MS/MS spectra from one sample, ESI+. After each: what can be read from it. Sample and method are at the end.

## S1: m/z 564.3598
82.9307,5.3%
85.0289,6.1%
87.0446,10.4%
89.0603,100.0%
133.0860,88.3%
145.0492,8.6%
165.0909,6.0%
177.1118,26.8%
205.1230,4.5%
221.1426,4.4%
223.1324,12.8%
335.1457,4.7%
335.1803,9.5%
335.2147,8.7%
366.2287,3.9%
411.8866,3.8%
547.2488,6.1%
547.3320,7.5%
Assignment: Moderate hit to dodecaethylene glycol, OCCOCCOCCOCCOCCOCCOCCOCCOCCOCCOCCOCCO; C24H50O13 as [M+NH4]+. The formula is firmer than the structure. (Organic oxygen compounds / Organooxygen compounds). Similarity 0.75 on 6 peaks. Eluted at 4.2 min.
Annotated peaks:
- 547.3320 = C24H51O13+ (loss of NH3)
- 177.1118 = C8H17O4+
- 133.0860 = C6H13O3+
- 89.0603 = C4H9O2+
- 87.0446 = C4H7O2+

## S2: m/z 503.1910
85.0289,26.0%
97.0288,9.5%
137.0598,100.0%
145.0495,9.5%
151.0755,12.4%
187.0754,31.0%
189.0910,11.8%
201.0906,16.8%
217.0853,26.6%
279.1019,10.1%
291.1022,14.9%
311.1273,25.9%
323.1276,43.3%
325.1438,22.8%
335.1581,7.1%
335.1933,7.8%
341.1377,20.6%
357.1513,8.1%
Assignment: Ion formula C26H31O10+; adduct and structure open. Confidence 0.99. Eluted at 4.0 min.
Annotated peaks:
- 341.1377 = C20H21O5+ (loss of C6H10O5)
- 325.1438 = C20H21O4+ (loss of C6H10O6)
- 323.1276 = C20H19O4+ (loss of C6H12O6)
- 311.1273 = C19H19O4+ (loss of C7H12O6)
- 291.1022 = C19H15O3+
- 279.1019 = C18H15O3+
- 217.0853 = C13H13O3+
- 201.0906 = C13H13O2+
- 189.0910 = C12H13O2+
- 187.0754 = C12H11O2+
- 151.0755 = C9H11O2+
- 145.0495 = C6H9O4+
- 137.0598 = C8H9O2+
- 97.0288 = C5H5O2+
- 85.0289 = C4H5O2+

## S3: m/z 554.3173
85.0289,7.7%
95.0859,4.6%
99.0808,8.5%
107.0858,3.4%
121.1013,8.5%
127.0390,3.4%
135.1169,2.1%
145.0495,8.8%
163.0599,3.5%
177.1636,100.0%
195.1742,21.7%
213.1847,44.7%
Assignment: Ion C25H48NO12+, likely [M+NH4]+ of C25H44O12; structure open. Confidence 0.99. Eluted at 3.9 min.
Annotated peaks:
- 213.1847 = C13H25O2+
- 195.1742 = C13H23O+
- 177.1636 = C13H21+
- 145.0495 = C6H9O4+
- 121.1013 = C9H13+
- 99.0808 = C6H11O+
- 95.0859 = C7H11+
- 85.0289 = C4H5O2+

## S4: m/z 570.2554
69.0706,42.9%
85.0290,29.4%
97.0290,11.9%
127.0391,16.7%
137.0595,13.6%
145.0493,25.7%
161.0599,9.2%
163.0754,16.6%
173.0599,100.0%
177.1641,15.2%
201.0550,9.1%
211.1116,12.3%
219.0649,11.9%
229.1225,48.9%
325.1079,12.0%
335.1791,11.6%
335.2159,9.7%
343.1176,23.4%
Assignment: Ion C27H40NO12+, likely [M+NH4]+ of C27H36O12; structure open. Class: Organooxygen compounds. Confidence 0.96. Eluted at 4.1 min.
Annotated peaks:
- 229.1225 = C15H17O2+
- 219.0649 = C12H11O4+
- 211.1116 = C15H15O+
- 201.0550 = C12H9O3+
- 177.1641 = C13H21+
- 173.0599 = C11H9O2+
- 163.0754 = C10H11O2+
- 161.0599 = C10H9O2+
- 145.0493 = C6H9O4+
- 137.0595 = C8H9O2+
- 97.0290 = C5H5O2+
- 85.0290 = C4H5O2+
- 69.0706 = C5H9+

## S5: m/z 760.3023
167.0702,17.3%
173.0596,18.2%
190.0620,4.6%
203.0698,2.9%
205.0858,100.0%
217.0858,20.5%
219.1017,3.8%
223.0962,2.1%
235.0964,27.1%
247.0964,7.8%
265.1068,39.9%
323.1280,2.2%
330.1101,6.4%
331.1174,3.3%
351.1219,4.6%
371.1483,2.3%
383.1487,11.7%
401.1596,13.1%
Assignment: Eleutheroside E, C34H46O18, [M+NH4]+, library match (level 2). SMILES COc1cc(C2OCC3C(c4cc(OC)c(OC5OC(CO)C(O)C(O)C5O)c(OC)c4)OCC23)cc(OC)c1OC1OC(CO)C(O)C(O)C1O No standard was run, so an isomer is possible. (Lignans, neolignans and related compounds > Lignan glycosides). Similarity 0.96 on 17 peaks. Eluted at 4.0 min.
Annotated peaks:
- 401.1596 = C22H25O7+
- 383.1487 = C22H23O6+
- 371.1483 = C21H23O6+
- 351.1219 = C21H19O5+
- 331.1174 = C18H19O6+
- 323.1280 = C20H19O4+
- 265.1068 = C14H17O5+
- 247.0964 = C14H15O4+
- 235.0964 = C13H15O4+
- 219.1017 = C13H15O3+
- 217.0858 = C13H13O3+
- 205.0858 = C12H13O3+
- 203.0698 = C12H11O3+
- 173.0596 = C11H9O2+
- 167.0702 = C9H11O3+

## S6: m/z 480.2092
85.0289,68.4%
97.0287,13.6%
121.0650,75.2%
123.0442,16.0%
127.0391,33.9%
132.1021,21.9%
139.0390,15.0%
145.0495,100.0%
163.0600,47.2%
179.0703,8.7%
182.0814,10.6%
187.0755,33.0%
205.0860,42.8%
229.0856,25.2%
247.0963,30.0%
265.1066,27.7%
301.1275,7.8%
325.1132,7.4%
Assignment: Ion formula C20H34NO12+; adduct and structure open. Confidence 1.00. Eluted at 1.9 min.
Annotated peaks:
- 325.1132 = C12H21O10+ (loss of C8H13NO2)
- 301.1275 = C14H21O7+ (loss of C6H13NO5)
- 247.0963 = C14H15O4+
- 229.0856 = C14H13O3+
- 205.0860 = C12H13O3+
- 187.0755 = C12H11O2+
- 182.0814 = C9H12NO3+
- 179.0703 = C10H11O3+
- 163.0600 = C6H11O5+
- 145.0495 = C6H9O4+
- 139.0390 = C7H7O3+
- 123.0442 = C7H7O2+
- 121.0650 = C8H9O+
- 97.0287 = C5H5O2+
- 85.0289 = C4H5O2+

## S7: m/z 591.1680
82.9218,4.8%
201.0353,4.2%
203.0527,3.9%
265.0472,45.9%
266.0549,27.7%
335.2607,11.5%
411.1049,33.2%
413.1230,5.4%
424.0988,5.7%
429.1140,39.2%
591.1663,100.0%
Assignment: Ion C26H32NaO14+, likely [M+Na]+ of C26H32O14; structure open. Confidence 0.95. Eluted at 3.3 min.
Annotated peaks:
- 591.1663 = C26H32NaO14+ precursor
- 429.1140 = C20H22NaO9+ (loss of C6H10O5)
- 411.1049 = C20H20NaO8+ (loss of C6H12O6)
- 266.0549 = C14H11NaO4+•
- 265.0472 = C14H10NaO4+
- 203.0527 = C6H12NaO6+

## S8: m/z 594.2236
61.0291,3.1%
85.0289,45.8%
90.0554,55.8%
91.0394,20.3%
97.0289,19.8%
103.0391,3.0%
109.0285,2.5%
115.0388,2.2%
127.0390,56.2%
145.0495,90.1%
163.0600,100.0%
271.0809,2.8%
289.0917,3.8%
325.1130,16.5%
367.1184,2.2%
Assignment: Ion formula C21H40NO18+; adduct and structure open. Class: Organooxygen compounds. Confidence 0.93. Eluted at 1.8 min.
Annotated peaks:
- 325.1130 = C12H21O10+
- 163.0600 = C6H11O5+
- 145.0495 = C6H9O4+
- 97.0289 = C5H5O2+
- 91.0394 = C3H7O3+
- 85.0289 = C4H5O2+

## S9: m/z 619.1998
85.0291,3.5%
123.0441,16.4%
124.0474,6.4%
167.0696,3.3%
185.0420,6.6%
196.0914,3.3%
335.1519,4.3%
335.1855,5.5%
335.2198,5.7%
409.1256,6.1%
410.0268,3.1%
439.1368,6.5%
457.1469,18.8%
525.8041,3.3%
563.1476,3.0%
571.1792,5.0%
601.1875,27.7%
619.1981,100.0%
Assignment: Ion C28H36NaO14+, likely [M+Na]+ of C28H36O14; structure open. Class: Lignan glycosides. Confidence 0.98. Eluted at 4.1 min.
Annotated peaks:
- 619.1981 = C28H36NaO14+ precursor
- 601.1875 = C28H34NaO13+ (loss of H2O)
- 571.1792 = C27H32NaO12+ (loss of CH4O2)
- 457.1469 = C22H26NaO9+ (loss of C6H10O5)
- 439.1368 = C22H24NaO8+ (loss of C6H12O6)
- 409.1256 = C21H22NaO7+
- 335.1855 = C19H27O5+
- 185.0420 = C6H10NaO5+
- 167.0696 = C9H11O3+
- 123.0441 = C7H7O2+
- 85.0291 = C4H5O2+
Chance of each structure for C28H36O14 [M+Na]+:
- COc1cc(C2(O)OCC3C(c4cc(OC)c(OC5OC(CO)C(O)C(O)C5O)c(OC)c4)OCC32)cc(OC)c1O (0.06)
- COc1cc(C2OCC(C(=O)c3c(OC)cc(OC4OC(CO)C(O)C(O)C4O)cc3OC)C2CO)cc(OC)c1O (0.06)
- none of these (0.88)

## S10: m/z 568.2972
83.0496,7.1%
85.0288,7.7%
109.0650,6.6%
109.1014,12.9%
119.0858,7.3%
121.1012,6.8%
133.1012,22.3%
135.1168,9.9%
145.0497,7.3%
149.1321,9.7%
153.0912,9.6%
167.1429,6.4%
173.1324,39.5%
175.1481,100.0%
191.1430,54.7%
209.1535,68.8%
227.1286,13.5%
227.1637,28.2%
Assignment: Ion C25H46NO13+, likely [M+NH4]+ of C25H42O13; structure open. Confidence 0.99. Eluted at 3.5 min.
Annotated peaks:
- 227.1637 = C13H23O3+
- 227.1286 = C12H19O4+
- 209.1535 = C13H21O2+
- 191.1430 = C13H19O+
- 175.1481 = C13H19+
- 173.1324 = C13H17+
- 167.1429 = C11H19O+
- 153.0912 = C9H13O2+
- 149.1321 = C11H17+
- 145.0497 = C6H9O4+
- 135.1168 = C10H15+
- 133.1012 = C10H13+
- 121.1012 = C9H13+
- 119.0858 = C9H11+
- 109.1014 = C8H13+
- 109.0650 = C7H9O+
- 85.0288 = C4H5O2+
- 83.0496 = C5H7O+

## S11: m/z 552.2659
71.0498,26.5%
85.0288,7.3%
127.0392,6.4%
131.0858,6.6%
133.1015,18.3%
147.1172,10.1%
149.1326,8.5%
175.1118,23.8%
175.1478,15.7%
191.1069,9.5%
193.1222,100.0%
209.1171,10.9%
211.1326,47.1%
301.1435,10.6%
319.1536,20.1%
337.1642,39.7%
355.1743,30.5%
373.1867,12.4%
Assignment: Ion C24H42NO13+, likely [M+NH4]+ of C24H38O13; structure open. Confidence 0.98. Eluted at 3.7 min.
Annotated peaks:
- 373.1867 = C18H29O8+ (loss of C6H13NO5)
- 355.1743 = C18H27O7+ (loss of C6H15NO6)
- 301.1435 = C18H21O4+
- 211.1326 = C12H19O3+
- 209.1171 = C12H17O3+
- 193.1222 = C12H17O2+
- 191.1069 = C12H15O2+
- 175.1478 = C13H19+
- 175.1118 = C12H15O+
- 149.1326 = C11H17+
- 147.1172 = C11H15+
- 133.1015 = C10H13+
- 131.0858 = C10H11+
- 85.0288 = C4H5O2+
- 71.0498 = C4H7O+
Chance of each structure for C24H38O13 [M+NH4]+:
- CCC=CCC1C(=O)CCC1CC(=O)OCC1OC(OC2(CO)OC(CO)C(O)C2O)C(O)C(O)C1O (in silico) (0.13)
- none of these (0.87)

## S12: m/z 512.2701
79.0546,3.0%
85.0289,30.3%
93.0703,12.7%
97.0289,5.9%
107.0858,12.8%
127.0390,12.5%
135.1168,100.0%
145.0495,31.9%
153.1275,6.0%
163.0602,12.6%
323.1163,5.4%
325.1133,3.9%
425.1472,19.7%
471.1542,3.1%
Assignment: Ion C22H42NO12+, likely [M+NH4]+ of C22H38O12; structure open. Class: Prenol lipids. Confidence 0.97. Eluted at 4.0 min.
Annotated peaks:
- 163.0602 = C6H11O5+
- 153.1275 = C10H17O+
- 145.0495 = C6H9O4+
- 135.1168 = C10H15+
- 107.0858 = C8H11+
- 97.0289 = C5H5O2+
- 93.0703 = C7H9+
- 85.0289 = C4H5O2+

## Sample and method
Species: Origanum
Acquired on: Orbitrap Fusion
Setting: botanical garden, adult live plants
Material: leaf
Data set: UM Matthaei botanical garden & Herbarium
